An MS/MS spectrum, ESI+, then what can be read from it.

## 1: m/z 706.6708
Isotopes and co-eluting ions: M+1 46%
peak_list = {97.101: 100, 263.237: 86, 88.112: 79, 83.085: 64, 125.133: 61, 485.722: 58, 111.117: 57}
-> Formula only (level 4): ion C45H88NO4+; adduct uncertain. tR 20.4 min. Collision energy 30.
Peaks: 263.237 C18H31O+; 125.133 C9H17+; 111.117 C8H15+; 97.101 C7H13+; 88.112 C5H14N+; 83.085 C6H11+

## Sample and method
Species: Caenorhabditis elegans
Mass spectrometer: Thermo Orbitrap ID-X Tribrid
Genotype: wild type
Medium: NGM plates with OP50, 51 mM NaCl
Time: day 1 adult
Method: positive mode lipidomics, C18
Material: whole worms (day 1 adults)
Sample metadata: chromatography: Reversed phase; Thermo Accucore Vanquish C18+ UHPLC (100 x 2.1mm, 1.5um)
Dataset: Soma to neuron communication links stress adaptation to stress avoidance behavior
